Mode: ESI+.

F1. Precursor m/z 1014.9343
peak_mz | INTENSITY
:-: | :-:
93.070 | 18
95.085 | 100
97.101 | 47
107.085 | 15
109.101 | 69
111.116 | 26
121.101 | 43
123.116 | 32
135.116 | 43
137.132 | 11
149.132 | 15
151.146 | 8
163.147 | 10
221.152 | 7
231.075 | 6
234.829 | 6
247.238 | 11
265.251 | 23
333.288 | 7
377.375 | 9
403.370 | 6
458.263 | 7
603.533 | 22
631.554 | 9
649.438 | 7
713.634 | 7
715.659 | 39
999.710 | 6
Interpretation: Lipid: TG 62:3 (C65H120O6, [M+NH4]+). Sum composition; the individual chains are not resolved. RT = 73.3 min.
Peak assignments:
  93.070 C7H9+
  95.085 C7H11+
  97.101 C7H13+
  107.085 C8H11+
  109.101 C8H13+
  111.116 C8H15+
  121.101 C9H13+
  123.116 C9H15+
  135.116 C10H15+
  137.132 C10H17+
  149.132 C11H17+
  163.147 C12H19+
  265.251 C18H33O+
  377.375 C26H49O+
  603.533 C39H71O4+
  715.659 C47H87O4+

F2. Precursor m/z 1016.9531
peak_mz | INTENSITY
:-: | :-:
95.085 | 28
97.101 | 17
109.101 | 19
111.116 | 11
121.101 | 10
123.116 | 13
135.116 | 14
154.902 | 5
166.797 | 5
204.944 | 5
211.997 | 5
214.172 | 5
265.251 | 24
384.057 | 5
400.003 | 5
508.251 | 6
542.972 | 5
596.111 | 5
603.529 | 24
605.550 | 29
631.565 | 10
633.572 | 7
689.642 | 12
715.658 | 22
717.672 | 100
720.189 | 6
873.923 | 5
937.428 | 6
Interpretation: [M+NH4]+ of TG 62:2, C65H122O6 (rule-based lipid annotation). Sum composition; the individual chains are not resolved. RT = 73.9 min.
Peak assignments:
  95.085 C7H11+
  97.101 C7H13+
  109.101 C8H13+
  111.116 C8H15+
  121.101 C9H13+
  123.116 C9H15+
  135.116 C10H15+
  265.251 C18H33O+
  605.550 C39H73O4+
  631.565 C41H75O4+
  689.642 C45H85O4+
  715.658 C47H87O4+
  717.672 C47H89O4+

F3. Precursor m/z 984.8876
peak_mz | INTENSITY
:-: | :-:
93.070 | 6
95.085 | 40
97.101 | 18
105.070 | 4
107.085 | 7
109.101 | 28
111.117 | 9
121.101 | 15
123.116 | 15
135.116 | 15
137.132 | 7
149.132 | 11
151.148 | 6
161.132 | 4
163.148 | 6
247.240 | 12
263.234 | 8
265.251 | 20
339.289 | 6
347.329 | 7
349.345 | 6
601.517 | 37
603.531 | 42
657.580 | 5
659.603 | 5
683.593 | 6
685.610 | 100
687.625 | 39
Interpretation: triacylglycerol; TG 60:4; C63H114O6; [M+NH4]+. RT = 72.1 min.
Peak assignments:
  93.070 C7H9+
  95.085 C7H11+
  97.101 C7H13+
  107.085 C8H11+
  109.101 C8H13+
  111.117 C8H15+
  121.101 C9H13+
  123.116 C9H15+
  135.116 C10H15+
  137.132 C10H17+
  149.132 C11H17+
  151.148 C11H19+
  161.132 C12H17+
  163.148 C12H19+
  247.240 C18H31+
  265.251 C18H33O+
  339.289 C21H39O3+
  347.329 C24H43O+
  349.345 C24H45O+
  601.517 C39H69O4+
  603.531 C39H71O4+
  657.580 C43H77O4+
  683.593 C45H79O4+
  685.610 C45H81O4+
  687.625 C45H83O4+

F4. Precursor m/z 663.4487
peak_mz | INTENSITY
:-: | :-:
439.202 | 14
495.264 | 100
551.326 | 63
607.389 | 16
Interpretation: Tris(2,4-di-tert-butylphenyl)phosphate, C42H63O4P, [M+H]+, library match (level 2). SMILES CC(C)(C)c1ccc(OP(=O)(Oc2ccc(C(C)(C)C)cc2C(C)(C)C)Oc2ccc(C(C)(C)C)cc2C(C)(C)C)c(C(C)(C)C)c1. Compound class: Organic phosphoric acids and derivatives. RT = 74.3 min.
Peak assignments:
  439.202 C26H32O4P+
  495.264 C30H40O4P+
  551.326 C34H48O4P+
  607.389 C38H56O4P+

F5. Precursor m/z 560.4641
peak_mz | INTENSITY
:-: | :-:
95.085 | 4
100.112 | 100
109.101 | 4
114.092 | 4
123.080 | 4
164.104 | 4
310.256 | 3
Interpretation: The ion is C35H62NO4+. RT = 74.1 min.
Peak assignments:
  100.112 C6H14N+

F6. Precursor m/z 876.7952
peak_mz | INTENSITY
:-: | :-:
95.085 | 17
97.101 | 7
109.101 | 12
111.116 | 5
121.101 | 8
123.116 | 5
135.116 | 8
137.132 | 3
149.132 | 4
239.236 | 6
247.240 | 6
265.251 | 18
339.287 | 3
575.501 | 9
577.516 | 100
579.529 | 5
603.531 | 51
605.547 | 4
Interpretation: triacylglycerol; TG 52:2; C55H102O6; [M+NH4]+. RT = 73.6 min.
Peak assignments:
  95.085 C7H11+
  97.101 C7H13+
  109.101 C8H13+
  111.116 C8H15+
  121.101 C9H13+
  123.116 C9H15+
  135.116 C10H15+
  149.132 C11H17+
  239.236 C16H31O+
  247.240 C18H31+
  265.251 C18H33O+
  575.501 C37H67O4+
  577.516 C37H69O4+
  603.531 C39H71O4+
  605.547 C39H73O4+

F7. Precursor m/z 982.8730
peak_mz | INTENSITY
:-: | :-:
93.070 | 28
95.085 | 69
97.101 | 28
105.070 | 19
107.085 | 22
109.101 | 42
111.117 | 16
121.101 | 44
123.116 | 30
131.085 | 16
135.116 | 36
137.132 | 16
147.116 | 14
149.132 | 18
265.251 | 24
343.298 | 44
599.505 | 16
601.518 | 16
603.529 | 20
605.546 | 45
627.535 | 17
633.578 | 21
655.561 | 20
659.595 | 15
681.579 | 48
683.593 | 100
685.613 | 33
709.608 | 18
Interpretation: Lipid: TG 60:5 (C63H112O6, [M+NH4]+). RT = 71.8 min.
Peak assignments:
  93.070 C7H9+
  95.085 C7H11+
  97.101 C7H13+
  105.070 C8H9+
  107.085 C8H11+
  109.101 C8H13+
  111.117 C8H15+
  121.101 C9H13+
  123.116 C9H15+
  131.085 C10H11+
  135.116 C10H15+
  137.132 C10H17+
  147.116 C11H15+
  149.132 C11H17+
  265.251 C18H33O+
  343.298 C24H39O+
  601.518 C39H69O4+
  605.546 C39H73O4+
  627.535 C41H71O4+
  633.578 C41H77O4+
  655.561 C43H75O4+
  659.595 C43H79O4+
  681.579 C45H77O4+
  683.593 C45H79O4+
  685.613 C45H81O4+
  709.608 C47H81O4+

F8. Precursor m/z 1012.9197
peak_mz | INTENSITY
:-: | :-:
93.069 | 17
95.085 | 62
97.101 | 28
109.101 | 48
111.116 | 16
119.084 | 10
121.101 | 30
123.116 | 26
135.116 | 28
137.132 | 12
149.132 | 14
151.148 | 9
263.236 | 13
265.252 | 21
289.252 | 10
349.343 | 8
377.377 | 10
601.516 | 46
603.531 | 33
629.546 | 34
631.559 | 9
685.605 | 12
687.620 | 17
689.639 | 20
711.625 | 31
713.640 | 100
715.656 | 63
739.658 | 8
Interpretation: Lipid: TG 62:4 (C65H118O6, [M+NH4]+). RT = 72.9 min.
Peak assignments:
  93.069 C7H9+
  95.085 C7H11+
  97.101 C7H13+
  109.101 C8H13+
  111.116 C8H15+
  119.084 C9H11+
  121.101 C9H13+
  123.116 C9H15+
  135.116 C10H15+
  137.132 C10H17+
  149.132 C11H17+
  151.148 C11H19+
  263.236 C18H31O+
  265.252 C18H33O+
  289.252 C20H33O+
  377.377 C26H49O+
  601.516 C39H69O4+
  603.531 C39H71O4+
  629.546 C41H73O4+
  689.639 C45H85O4+
  711.625 C47H83O4+
  713.640 C47H85O4+
  715.656 C47H87O4+
  739.658 C49H87O4+

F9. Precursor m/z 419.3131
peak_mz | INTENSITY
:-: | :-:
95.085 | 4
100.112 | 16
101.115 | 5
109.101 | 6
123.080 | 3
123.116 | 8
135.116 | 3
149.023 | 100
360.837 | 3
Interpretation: Ion C26H43O4+, likely [M+H]+ of C26H42O4; structure open. Likely class: Benzene and substituted derivatives. RT = 75.9 min.
Candidates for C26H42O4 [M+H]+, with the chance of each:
  Diisononyl phthalate, CC(C)CCCCCCOC(=O)c1ccccc1C(=O)OCCCCCCC(C)C 30%
  Octyl decyl phthalate, CCCCCCCCCCOC(=O)c1ccccc1C(=O)OCCCCCCCC 4%
  Dinonyl phthalate, CCCCCCCCCOC(=O)c1ccccc1C(=O)OCCCCCCCCC 3%
  not listed 63%
Peak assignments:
  109.101 C8H13+
  123.116 C9H15+
  149.023 C8H5O3+

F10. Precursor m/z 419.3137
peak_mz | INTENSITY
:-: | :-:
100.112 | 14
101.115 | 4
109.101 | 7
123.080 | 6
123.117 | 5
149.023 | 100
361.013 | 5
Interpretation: Ion C26H43O4+, likely [M+H]+ of C26H42O4; structure open. Likely class: Benzene and substituted derivatives. RT = 74.7 min.
Candidates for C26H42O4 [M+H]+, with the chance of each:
  Diisononyl phthalate, CC(C)CCCCCCOC(=O)c1ccccc1C(=O)OCCCCCCC(C)C 30%
  Octyl decyl phthalate, CCCCCCCCCCOC(=O)c1ccccc1C(=O)OCCCCCCCC 4%
  Dinonyl phthalate, CCCCCCCCCOC(=O)c1ccccc1C(=O)OCCCCCCCCC 3%
  not listed 63%
Peak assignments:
  109.101 C8H13+
  123.080 C8H11O+
  123.117 C9H15+
  149.023 C8H5O3+

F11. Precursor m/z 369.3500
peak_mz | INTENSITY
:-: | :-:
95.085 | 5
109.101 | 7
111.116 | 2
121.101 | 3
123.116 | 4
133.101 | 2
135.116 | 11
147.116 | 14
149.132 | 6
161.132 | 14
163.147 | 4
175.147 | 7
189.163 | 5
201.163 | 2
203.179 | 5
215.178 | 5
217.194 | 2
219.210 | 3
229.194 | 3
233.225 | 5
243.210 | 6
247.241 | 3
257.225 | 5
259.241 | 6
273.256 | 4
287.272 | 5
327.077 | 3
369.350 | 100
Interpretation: The ion is C27H45+. Likely class: Steroids and steroid derivatives. RT = 73.7 min.
Peak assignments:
  95.085 C7H11+
  109.101 C8H13+
  111.116 C8H15+
  121.101 C9H13+
  123.116 C9H15+
  133.101 C10H13+
  135.116 C10H15+
  147.116 C11H15+
  149.132 C11H17+
  161.132 C12H17+
  163.147 C12H19+
  175.147 C13H19+
  189.163 C14H21+
  201.163 C15H21+
  203.179 C15H23+
  215.178 C16H23+
  217.194 C16H25+
  219.210 C16H27+
  229.194 C17H25+
  233.225 C17H29+
  243.210 C18H27+
  247.241 C18H31+
  257.225 C19H29+
  259.241 C19H31+
  273.256 C20H33+
  287.272 C21H35+
  369.350 C27H45+ (precursor)

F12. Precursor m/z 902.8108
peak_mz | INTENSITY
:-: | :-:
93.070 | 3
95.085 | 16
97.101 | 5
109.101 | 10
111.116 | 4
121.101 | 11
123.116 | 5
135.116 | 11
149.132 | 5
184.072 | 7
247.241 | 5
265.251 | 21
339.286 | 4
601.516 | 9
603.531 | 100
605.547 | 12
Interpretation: Level 3: TG 54:3 | C57H104O6 | [M+NH4]+. RT = 75.6 min.
Peak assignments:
  95.085 C7H11+
  97.101 C7H13+
  109.101 C8H13+
  111.116 C8H15+
  121.101 C9H13+
  123.116 C9H15+
  135.116 C10H15+
  149.132 C11H17+
  247.241 C18H31+
  265.251 C18H33O+
  601.516 C39H69O4+
  603.531 C39H71O4+
  605.547 C39H73O4+

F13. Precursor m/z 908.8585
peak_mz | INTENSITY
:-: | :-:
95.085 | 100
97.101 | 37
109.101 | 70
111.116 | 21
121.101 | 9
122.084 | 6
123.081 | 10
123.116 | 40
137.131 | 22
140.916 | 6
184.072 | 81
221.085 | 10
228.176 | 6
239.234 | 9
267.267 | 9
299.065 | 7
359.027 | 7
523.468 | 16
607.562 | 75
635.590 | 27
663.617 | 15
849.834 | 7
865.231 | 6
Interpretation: triacylglycerol; TG 54:0; C57H110O6; [M+NH4]+. RT = 72.9 min.
Peak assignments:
  95.085 C7H11+
  97.101 C7H13+
  109.101 C8H13+
  111.116 C8H15+
  121.101 C9H13+
  123.081 C8H11O+
  123.116 C9H15+
  137.131 C10H17+
  267.267 C18H35O+
  523.468 C33H63O4+
  607.562 C39H75O4+

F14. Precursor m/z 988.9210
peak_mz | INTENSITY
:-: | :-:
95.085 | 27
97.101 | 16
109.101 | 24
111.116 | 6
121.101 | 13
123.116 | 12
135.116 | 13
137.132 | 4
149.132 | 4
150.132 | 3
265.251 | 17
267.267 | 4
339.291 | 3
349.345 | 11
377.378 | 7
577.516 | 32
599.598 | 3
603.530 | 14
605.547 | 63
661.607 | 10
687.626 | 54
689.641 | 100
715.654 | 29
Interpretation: [M+NH4]+ of TG 60:2, C63H118O6 (rule-based lipid annotation). RT = 73.3 min.
Peak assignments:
  95.085 C7H11+
  97.101 C7H13+
  109.101 C8H13+
  111.116 C8H15+
  121.101 C9H13+
  123.116 C9H15+
  135.116 C10H15+
  149.132 C11H17+
  265.251 C18H33O+
  267.267 C18H35O+
  349.345 C24H45O+
  577.516 C37H69O4+
  603.530 C39H71O4+
  605.547 C39H73O4+
  687.626 C45H83O4+
  689.641 C45H85O4+
  715.654 C47H87O4+

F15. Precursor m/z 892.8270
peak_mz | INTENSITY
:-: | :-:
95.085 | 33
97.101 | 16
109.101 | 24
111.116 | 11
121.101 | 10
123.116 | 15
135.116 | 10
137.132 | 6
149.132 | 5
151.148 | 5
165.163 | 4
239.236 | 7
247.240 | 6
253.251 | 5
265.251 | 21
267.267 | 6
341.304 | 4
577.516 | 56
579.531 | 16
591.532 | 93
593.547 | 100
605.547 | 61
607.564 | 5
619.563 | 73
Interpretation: [M+NH4]+ of TG 53:1, C56H106O6 (rule-based lipid annotation). RT = 71.9 min.
Peak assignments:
  95.085 C7H11+
  97.101 C7H13+
  109.101 C8H13+
  111.116 C8H15+
  121.101 C9H13+
  123.116 C9H15+
  135.116 C10H15+
  137.132 C10H17+
  149.132 C11H17+
  151.148 C11H19+
  239.236 C16H31O+
  247.240 C18H31+
  253.251 C17H33O+
  265.251 C18H33O+
  267.267 C18H35O+
  577.516 C37H69O4+
  579.531 C37H71O4+
  591.532 C38H71O4+
  593.547 C38H73O4+
  605.547 C39H73O4+
  607.564 C39H75O4+
  619.563 C40H75O4+

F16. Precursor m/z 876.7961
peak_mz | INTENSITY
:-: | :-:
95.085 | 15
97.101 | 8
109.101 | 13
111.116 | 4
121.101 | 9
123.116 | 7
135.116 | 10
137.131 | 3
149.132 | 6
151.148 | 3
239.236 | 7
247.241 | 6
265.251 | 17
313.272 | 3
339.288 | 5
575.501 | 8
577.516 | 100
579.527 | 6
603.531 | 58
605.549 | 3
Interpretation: triacylglycerol; TG 52:2; C55H102O6; [M+NH4]+. RT = 74.8 min.
Peak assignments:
  95.085 C7H11+
  97.101 C7H13+
  109.101 C8H13+
  111.116 C8H15+
  121.101 C9H13+
  123.116 C9H15+
  135.116 C10H15+
  149.132 C11H17+
  239.236 C16H31O+
  247.241 C18H31+
  265.251 C18H33O+
  339.288 C21H39O3+
  575.501 C37H67O4+
  577.516 C37H69O4+
  603.531 C39H71O4+

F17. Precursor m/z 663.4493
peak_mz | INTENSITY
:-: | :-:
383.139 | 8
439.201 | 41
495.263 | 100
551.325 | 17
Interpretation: Tris(2,4-di-tert-butylphenyl)phosphate, C42H63O4P, [M+H]+, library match (level 2). SMILES CC(C)(C)c1ccc(OP(=O)(Oc2ccc(C(C)(C)C)cc2C(C)(C)C)Oc2ccc(C(C)(C)C)cc2C(C)(C)C)c(C(C)(C)C)c1. Belongs to Organic acids and derivatives > Organic phosphoric acids and derivatives. RT = 75.4 min.
Peak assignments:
  383.139 C22H24O4P+
  439.201 C26H32O4P+
  495.263 C30H40O4P+
  551.325 C34H48O4P+

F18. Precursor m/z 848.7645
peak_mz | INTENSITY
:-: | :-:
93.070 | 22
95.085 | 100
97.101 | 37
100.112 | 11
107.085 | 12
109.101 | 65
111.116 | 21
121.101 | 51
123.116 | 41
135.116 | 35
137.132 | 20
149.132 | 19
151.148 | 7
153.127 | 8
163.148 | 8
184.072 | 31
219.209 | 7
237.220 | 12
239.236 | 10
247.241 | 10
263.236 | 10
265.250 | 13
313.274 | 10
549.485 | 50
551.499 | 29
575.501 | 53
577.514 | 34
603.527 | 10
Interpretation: Formula only (level 4): ion C53H102NO6+; adduct uncertain. RT = 73.1 min.
Peak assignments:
  93.070 C7H9+
  95.085 C7H11+
  97.101 C7H13+
  100.112 C6H14N+
  107.085 C8H11+
  109.101 C8H13+
  111.116 C8H15+
  121.101 C9H13+
  123.116 C9H15+
  135.116 C10H15+
  137.132 C10H17+
  149.132 C11H17+
  151.148 C11H19+
  153.127 C10H17O+
  163.148 C12H19+
  184.072 C9H12O4+•
  219.209 C16H27+
  237.220 C16H29O+
  239.236 C16H31O+
  247.241 C18H31+
  263.236 C18H31O+
  313.274 C19H37O3+
  549.485 C35H65O4+
  551.499 C35H67O4+
  575.501 C37H67O4+

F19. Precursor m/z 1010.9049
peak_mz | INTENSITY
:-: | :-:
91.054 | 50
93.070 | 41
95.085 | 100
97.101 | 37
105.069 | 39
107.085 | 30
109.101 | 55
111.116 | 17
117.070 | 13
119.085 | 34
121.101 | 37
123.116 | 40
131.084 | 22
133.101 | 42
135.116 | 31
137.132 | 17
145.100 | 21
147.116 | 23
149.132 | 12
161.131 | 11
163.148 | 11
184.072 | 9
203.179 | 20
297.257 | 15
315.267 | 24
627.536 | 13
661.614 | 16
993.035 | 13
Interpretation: Ion C65H120NO6+, likely [M+NH4]+ of C65H116O6; structure open. Likely class: Glycerolipids. RT = 72.5 min.
Peak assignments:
  91.054 C7H7+
  93.070 C7H9+
  95.085 C7H11+
  97.101 C7H13+
  105.069 C8H9+
  107.085 C8H11+
  109.101 C8H13+
  111.116 C8H15+
  117.070 C9H9+
  119.085 C9H11+
  121.101 C9H13+
  123.116 C9H15+
  131.084 C10H11+
  133.101 C10H13+
  135.116 C10H15+
  137.132 C10H17+
  145.100 C11H13+
  147.116 C11H15+
  149.132 C11H17+
  161.131 C12H17+
  163.148 C12H19+
  203.179 C15H23+
  297.257 C22H33+
  315.267 C22H35O+
  661.614 C46H79NO+•

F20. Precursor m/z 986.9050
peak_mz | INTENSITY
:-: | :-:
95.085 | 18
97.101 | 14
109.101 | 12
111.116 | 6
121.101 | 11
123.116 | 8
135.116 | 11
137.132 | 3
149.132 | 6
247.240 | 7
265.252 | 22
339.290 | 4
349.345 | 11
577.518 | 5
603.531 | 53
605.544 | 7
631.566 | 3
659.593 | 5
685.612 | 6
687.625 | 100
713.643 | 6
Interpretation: triacylglycerol; TG 60:3; C63H116O6; [M+NH4]+. RT = 72.7 min.
Peak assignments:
  95.085 C7H11+
  97.101 C7H13+
  109.101 C8H13+
  111.116 C8H15+
  121.101 C9H13+
  123.116 C9H15+
  135.116 C10H15+
  149.132 C11H17+
  247.240 C18H31+
  265.252 C18H33O+
  349.345 C24H45O+
  577.518 C37H69O4+
  603.531 C39H71O4+
  659.593 C43H79O4+
  685.612 C45H81O4+
  687.625 C45H83O4+
  713.643 C47H85O4+

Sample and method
Source: Mus musculus
Mass spectrometer: LTQ Orbitrap Velos
Material: lung
Time: 7 days
Method: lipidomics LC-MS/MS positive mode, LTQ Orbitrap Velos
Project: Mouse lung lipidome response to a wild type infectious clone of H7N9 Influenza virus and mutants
Tags: omics, lipidomics, H7N9
